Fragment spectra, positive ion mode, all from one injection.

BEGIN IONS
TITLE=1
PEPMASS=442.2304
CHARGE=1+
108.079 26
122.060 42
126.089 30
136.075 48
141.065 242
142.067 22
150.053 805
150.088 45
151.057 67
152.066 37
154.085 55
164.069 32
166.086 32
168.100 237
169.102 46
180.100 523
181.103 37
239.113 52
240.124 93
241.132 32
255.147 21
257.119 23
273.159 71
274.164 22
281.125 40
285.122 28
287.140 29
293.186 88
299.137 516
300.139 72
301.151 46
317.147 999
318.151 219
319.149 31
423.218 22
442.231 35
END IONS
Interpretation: Composition C24H32N3O5+; not identified further. Elutes at 275 s.
Assigned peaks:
  122.060 C7H8NO+
  136.075 C8H10NO+
  141.065 C6H9N2O2+
  150.088 C4H12N3O3+
  154.085 C8H12NO2+
  180.100 C10H14NO2+
  240.124 C12H18NO4+
  273.159 C16H21N2O2+
  293.186 C16H25N2O3+
  299.137 C17H19N2O3+
  317.147 C17H21N2O4+
  442.231 C24H32N3O5+ (precursor)

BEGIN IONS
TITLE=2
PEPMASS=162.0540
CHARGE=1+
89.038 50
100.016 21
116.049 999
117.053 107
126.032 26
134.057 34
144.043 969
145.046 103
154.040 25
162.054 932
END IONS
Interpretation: Likely formula C9H7NO2 ([M+H]+, ion C9H8NO2+). Elutes at 177 s.
Possible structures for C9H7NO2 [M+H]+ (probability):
  2,4-Quinolinediol, Oc1cc(O)c2ccccc2n1 (0.21)
  2,8-Quinolinediol, O=c1ccc2cccc(O)c2[nH]1 (0.06)
  quinoline-2,6-diol, Oc1ccc2nc(O)ccc2c1 (0.04)
  7-hydroxy-1H-quinolin-2-one, O=c1ccc2ccc(O)cc2[nH]1 (0.04)
  none of these (0.65)
Assigned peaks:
  89.038 C7H5+
  116.049 C8H6N+
  144.043 C9H6NO+
  162.054 C9H8NO2+ (precursor)

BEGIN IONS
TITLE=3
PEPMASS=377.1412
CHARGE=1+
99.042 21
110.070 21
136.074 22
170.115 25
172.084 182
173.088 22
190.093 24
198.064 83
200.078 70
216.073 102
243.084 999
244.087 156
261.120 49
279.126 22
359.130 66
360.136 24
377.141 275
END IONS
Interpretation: [M+H]+ of C17H20N4O6: Riboflavin, Cc1cc2nc3c(=O)[nH]c(=O)nc-3n(CC(O)C(O)C(O)CO)c2cc1C. Likely class: Pteridines and derivatives. Elutes at 196 s.
Possible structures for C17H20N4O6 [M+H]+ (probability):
  Riboflavin, Cc1cc2nc3c(=O)[nH]c(=O)nc-3n(CC(O)C(O)C(O)CO)c2cc1C (0.92)
  none of these (0.08)
Assigned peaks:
  261.120 C9H17N4O5+
  377.141 C17H21N4O6+ (precursor)

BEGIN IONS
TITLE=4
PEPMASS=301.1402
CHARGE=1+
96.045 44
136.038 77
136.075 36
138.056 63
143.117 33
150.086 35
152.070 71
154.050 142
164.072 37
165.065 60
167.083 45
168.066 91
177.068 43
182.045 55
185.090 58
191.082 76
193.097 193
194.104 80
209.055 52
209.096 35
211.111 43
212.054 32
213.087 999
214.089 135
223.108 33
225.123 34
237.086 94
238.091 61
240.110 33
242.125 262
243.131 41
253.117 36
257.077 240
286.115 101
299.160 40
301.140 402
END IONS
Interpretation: Likely formula C13H20N2O6 ([M+H]+, ion C13H21N2O6+). Likely class: Carboxylic acids and derivatives. Elutes at 33 s.
Assigned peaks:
  96.045 C5H6NO+
  136.038 C7H6NO2+
  138.056 C7H8NO2+
  152.070 C8H10NO2+
  154.050 C7H8NO3+
  165.065 C8H9N2O2+
  168.066 C8H10NO3+
  182.045 C8H8NO4+
  185.090 C8H13N2O3+
  191.082 C10H11N2O2+
  193.097 C10H13N2O2+
  213.087 C9H13N2O4+
  237.086 C11H13N2O4+
  257.077 C10H13N2O6+
  301.140 C13H21N2O6+ (precursor)

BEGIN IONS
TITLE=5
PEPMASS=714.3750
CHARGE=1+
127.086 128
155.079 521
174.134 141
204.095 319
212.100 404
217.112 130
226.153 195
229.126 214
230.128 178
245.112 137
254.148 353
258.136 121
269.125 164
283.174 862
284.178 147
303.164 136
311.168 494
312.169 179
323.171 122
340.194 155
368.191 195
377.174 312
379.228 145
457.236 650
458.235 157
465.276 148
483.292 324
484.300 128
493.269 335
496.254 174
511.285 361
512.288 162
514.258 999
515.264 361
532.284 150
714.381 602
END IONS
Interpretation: Likely formula C30H51N9O11 ([M+H]+, ion C30H52N9O11+). Likely class: Polypeptides. Elutes at 177 s.
Assigned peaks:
  127.086 C6H11N2O+
  174.134 C6H16N5O+
  230.128 C13H16N3O+
  303.164 C12H23N4O5+
  714.381 C30H52N9O11+ (precursor)

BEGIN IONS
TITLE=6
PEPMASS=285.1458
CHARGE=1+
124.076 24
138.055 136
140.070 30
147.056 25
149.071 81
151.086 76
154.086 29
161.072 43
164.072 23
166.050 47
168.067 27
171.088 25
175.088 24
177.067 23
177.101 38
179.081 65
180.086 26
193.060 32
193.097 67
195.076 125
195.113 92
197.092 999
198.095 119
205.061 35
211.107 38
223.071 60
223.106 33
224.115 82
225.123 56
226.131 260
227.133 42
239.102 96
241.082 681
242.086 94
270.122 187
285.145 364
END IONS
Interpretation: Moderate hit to Palythene, CC=CNC1=C(OC)C(=NCC(=O)O)CC(O)(CO)C1; C13H20N2O5 as [M+H]+. The formula is firmer than the structure. Could also be CCC=NC1=C(OC)C(=NCC(=O)O)CC(O)(CO)C1. (Organic acids and derivatives / Carboxylic acids and derivatives). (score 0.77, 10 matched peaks). Elutes at 32 s.
Assigned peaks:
  138.055 C7H8NO2+
  179.081 C9H11N2O2+
  195.113 C10H15N2O2+
  197.092 C9H13N2O3+
  239.102 C11H15N2O4+
  241.082 C10H13N2O5+
  285.145 C13H21N2O5+ (precursor)

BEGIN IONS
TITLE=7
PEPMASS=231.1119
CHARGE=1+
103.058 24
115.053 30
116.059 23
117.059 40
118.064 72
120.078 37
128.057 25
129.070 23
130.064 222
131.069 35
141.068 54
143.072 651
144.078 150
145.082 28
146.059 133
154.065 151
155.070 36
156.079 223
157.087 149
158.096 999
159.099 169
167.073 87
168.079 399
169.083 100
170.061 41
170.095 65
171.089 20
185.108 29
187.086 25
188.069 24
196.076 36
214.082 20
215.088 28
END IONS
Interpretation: C13H14N2O2, seen as [M+H]+. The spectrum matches Tetrahydroharman-3-carboxylic acid, CC1NC(C(=O)O)Cc2c1[nH]c1ccccc21 (MSI level 2). Compound class: Harmala alkaloids. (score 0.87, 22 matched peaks). Elutes at 164 s.
Assigned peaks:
  115.053 C9H7+
  118.064 C8H8N+
  129.070 C10H9+
  130.064 C9H8N+ indolylmethyl (quinolinium)
  146.059 C9H8NO+
  154.065 C11H8N+
  156.079 C11H10N+
  158.096 C11H12N+
  168.079 C12H10N+

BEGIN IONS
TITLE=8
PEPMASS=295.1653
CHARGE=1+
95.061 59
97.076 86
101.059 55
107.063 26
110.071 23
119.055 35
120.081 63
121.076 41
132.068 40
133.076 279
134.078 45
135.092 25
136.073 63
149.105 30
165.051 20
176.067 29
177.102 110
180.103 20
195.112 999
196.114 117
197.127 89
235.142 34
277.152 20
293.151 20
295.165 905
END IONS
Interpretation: Composition C15H23N2O4+; not identified further. Elutes at 156 s.
Assigned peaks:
  95.061 C5H7N2+
  97.076 C5H9N2+
  101.059 C5H9O2+
  120.081 C8H10N+
  121.076 C7H9N2+
  133.076 C8H9N2+
  177.102 C10H13N2O+
  195.112 C10H15N2O2+
  197.127 C10H17N2O2+
  295.165 C15H23N2O4+ (precursor)

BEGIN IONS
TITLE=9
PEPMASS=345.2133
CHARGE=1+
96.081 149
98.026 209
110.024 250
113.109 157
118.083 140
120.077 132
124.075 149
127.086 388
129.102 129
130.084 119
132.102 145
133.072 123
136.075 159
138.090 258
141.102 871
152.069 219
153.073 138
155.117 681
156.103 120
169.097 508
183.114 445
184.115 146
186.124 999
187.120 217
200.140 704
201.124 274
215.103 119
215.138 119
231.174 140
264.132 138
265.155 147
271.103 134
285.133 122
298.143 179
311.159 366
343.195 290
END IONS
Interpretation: Likely formula C15H28N4O5 ([M+H]+, ion C15H29N4O5+). Elutes at 150 s.
Assigned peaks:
  96.081 C6H10N+
  110.024 C5H4NO2+
  120.077 C3H10N3O2+
  124.075 C7H10NO+
  127.086 C6H11N2O+
  129.102 C6H13N2O+
  132.102 C6H14NO2+
  136.075 C8H10NO+
  138.090 C8H12NO+
  141.102 C7H13N2O+
  155.117 C8H15N2O+
  169.097 C8H13N2O2+
  183.114 C9H15N2O2+
  201.124 C9H17N2O3+
  215.103 C9H15N2O4+
  215.138 C10H19N2O3+
  264.132 C13H18N3O3+
  265.155 C14H21N2O3+

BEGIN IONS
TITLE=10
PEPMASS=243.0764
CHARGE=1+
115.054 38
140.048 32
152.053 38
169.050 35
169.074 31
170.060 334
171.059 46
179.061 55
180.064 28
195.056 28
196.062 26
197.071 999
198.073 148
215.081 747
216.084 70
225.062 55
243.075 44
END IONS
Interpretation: Likely formula C13H10N2O3 ([M+H]+, ion C13H11N2O3+). Elutes at 157 s.
Possible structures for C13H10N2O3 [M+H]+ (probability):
  Cc1nc(C(=O)O)cc2c1[nH]c1ccc(O)cc12 (in silico) (0.08)
  5-(6-hydroxy-1H-indol-3-yl)-1H-pyrrole-2-carboxylic acid, O=C(O)c1ccc(-c2c[nH]c3cc(O)ccc23)[nH]1 (0.04)
  Cc1nc(C(=O)O)cc2c1[nH]c1cc(O)ccc12 (in silico) (0.03)
  5-(4-hydroxy-1H-indol-3-yl)-1H-pyrrole-2-carboxylic acid, O=C(O)c1ccc(-c2c[nH]c3cccc(O)c23)[nH]1 (0.03)
  none of these (0.82)
Assigned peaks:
  170.060 C11H8NO+
  179.061 C12H7N2+
  197.071 C12H9N2O+
  215.081 C12H11N2O2+
  243.075 C13H11N2O3+ (precursor)

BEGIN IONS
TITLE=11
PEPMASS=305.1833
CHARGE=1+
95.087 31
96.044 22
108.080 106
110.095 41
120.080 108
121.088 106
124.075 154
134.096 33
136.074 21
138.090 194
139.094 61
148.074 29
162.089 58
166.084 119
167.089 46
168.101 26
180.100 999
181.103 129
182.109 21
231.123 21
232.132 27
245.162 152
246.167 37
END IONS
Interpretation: Composition C17H25N2O3+; not identified further. Elutes at 271 s.
Assigned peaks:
  108.080 C7H10N+
  120.080 C8H10N+
  124.075 C7H10NO+
  138.090 C8H12NO+
  180.100 C10H14NO2+
  245.162 C15H21N2O+

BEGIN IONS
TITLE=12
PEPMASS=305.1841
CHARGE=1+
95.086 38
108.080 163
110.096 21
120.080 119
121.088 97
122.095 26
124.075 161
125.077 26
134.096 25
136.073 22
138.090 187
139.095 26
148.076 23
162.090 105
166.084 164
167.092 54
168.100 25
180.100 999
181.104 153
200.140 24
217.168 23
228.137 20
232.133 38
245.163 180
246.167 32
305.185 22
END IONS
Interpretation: Composition C17H25N2O3+; not identified further. Elutes at 273 s.
Assigned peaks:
  108.080 C7H10N+
  120.080 C8H10N+
  124.075 C7H10NO+
  138.090 C8H12NO+
  162.090 C10H12NO+
  180.100 C10H14NO2+
  245.163 C15H21N2O+
  305.185 C17H25N2O3+ (precursor)

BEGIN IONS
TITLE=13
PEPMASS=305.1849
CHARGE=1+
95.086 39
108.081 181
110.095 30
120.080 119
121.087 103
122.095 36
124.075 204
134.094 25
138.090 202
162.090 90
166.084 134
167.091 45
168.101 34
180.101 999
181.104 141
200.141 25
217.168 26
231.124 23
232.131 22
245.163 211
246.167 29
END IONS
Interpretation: Composition C17H25N2O3+; not identified further. Elutes at 276 s.
Assigned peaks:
  108.081 C7H10N+
  120.080 C8H10N+
  124.075 C7H10NO+
  138.090 C8H12NO+
  162.090 C10H12NO+
  166.084 C9H12NO2+
  180.101 C10H14NO2+
  245.163 C15H21N2O+

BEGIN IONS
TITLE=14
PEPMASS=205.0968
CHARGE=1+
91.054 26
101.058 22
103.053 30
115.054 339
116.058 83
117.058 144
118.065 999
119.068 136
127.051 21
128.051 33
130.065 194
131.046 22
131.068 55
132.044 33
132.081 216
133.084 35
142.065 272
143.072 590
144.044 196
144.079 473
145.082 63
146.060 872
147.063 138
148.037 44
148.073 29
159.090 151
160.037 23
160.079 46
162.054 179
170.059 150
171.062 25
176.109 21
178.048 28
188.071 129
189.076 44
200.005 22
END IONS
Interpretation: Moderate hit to Tryptophan, NC(Cc1c[nH]c2ccccc12)C(=O)O; C11H12N2O2 as [M+H]+. The formula is firmer than the structure. (Indoles and derivatives). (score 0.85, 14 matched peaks). Elutes at 55 s.
Assigned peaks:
  91.054 C7H7+
  115.054 C9H7+
  118.065 C8H8N+
  127.051 C5H7N2O2+
  130.065 C9H8N+
  132.081 C9H10N+
  142.065 C10H8N+
  144.079 C10H10N+
  146.060 C9H8NO+
  159.090 C10H11N2+
  170.059 C11H8NO+
  188.071 C11H10NO2+

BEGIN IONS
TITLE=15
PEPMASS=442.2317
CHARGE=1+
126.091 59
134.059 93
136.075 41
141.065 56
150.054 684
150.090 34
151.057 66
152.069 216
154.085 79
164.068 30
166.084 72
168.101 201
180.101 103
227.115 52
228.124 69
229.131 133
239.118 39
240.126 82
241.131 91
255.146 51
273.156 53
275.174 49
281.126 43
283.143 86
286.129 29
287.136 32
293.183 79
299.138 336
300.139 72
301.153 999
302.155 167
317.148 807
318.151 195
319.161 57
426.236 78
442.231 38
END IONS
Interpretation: Composition C24H32N3O5+; not identified further. Elutes at 276 s.
Assigned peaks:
  126.091 C7H12NO+
  134.059 C8H8NO+
  136.075 C8H10NO+
  141.065 C6H9N2O2+
  150.054 C8H8NO2+
  152.069 C8H10NO2+
  154.085 C8H12NO2+
  166.084 C9H12NO2+
  168.101 C9H14NO2+
  180.101 C10H14NO2+
  228.124 C11H18NO4+
  275.174 C16H23N2O2+
  281.126 C17H17N2O2+
  283.143 C17H19N2O2+
  293.183 C16H25N2O3+
  299.138 C17H19N2O3+
  301.153 C17H21N2O3+
  317.148 C17H21N2O4+
  442.231 C24H32N3O5+ (precursor)

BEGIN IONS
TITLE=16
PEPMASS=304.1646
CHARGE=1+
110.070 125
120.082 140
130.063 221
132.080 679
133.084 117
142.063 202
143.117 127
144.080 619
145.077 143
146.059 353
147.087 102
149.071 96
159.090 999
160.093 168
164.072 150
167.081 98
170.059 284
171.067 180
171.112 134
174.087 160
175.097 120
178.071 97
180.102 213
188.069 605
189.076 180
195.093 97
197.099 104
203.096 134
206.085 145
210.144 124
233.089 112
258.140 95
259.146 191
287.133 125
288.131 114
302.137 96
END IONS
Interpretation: Likely formula C16H21N3O3 ([M+H]+, ion C16H22N3O3+). Likely class: Carboxylic acids and derivatives. Elutes at 171 s.
Possible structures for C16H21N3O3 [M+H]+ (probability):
  tryptophylvaline, CC(C)C(NC(=O)C(N)Cc1c[nH]c2ccccc12)C(=O)O (0.44)
  Val-trp, CC(C)C(N)C(=O)NC(Cc1c[nH]c2ccccc12)C(=O)O (0.17)
  none of these (0.39)
Assigned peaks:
  110.070 C5H8N3+
  120.082 C8H10N+
  132.080 C9H10N+
  143.117 C7H15N2O+
  144.080 C10H10N+
  146.059 C9H8NO+
  149.071 C8H9N2O+
  159.090 C10H11N2+
  167.081 C8H11N2O2+
  170.059 C11H8NO+
  171.112 C8H15N2O2+
  174.087 C6H12N3O3+
  180.102 C10H14NO2+
  188.069 C11H10NO2+
  259.146 C15H19N2O2+
  288.131 C15H18N3O3+

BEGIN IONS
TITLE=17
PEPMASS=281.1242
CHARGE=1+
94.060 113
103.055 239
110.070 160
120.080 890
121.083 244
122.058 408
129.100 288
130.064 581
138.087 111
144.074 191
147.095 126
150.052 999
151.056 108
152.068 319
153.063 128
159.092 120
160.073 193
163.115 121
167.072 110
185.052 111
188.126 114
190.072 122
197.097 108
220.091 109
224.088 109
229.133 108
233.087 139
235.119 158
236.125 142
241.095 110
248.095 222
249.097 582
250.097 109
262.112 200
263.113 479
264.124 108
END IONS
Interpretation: Tentative composition C12H17N4O4+. Elutes at 193 s.
Assigned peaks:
  103.055 C8H7+
  110.070 C5H8N3+
  120.080 C8H10N+
  130.064 C9H8N+
  138.087 C3H12N3O3+
  159.092 C10H11N2+
  235.119 C11H15N4O2+
  249.097 C11H13N4O3+
  263.113 C12H15N4O3+

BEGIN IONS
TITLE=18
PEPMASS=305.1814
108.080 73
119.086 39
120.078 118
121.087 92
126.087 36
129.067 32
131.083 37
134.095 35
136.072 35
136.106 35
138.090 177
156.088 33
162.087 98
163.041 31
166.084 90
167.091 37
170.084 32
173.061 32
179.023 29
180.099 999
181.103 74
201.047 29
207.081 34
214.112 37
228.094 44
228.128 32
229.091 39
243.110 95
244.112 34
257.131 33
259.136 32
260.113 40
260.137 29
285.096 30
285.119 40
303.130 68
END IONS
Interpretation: No annotation. Elutes at 265 s.

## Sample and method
Organisms in the study include: Homo sapiens, Rattus norvegicus
Acquired on: maXis
Preparation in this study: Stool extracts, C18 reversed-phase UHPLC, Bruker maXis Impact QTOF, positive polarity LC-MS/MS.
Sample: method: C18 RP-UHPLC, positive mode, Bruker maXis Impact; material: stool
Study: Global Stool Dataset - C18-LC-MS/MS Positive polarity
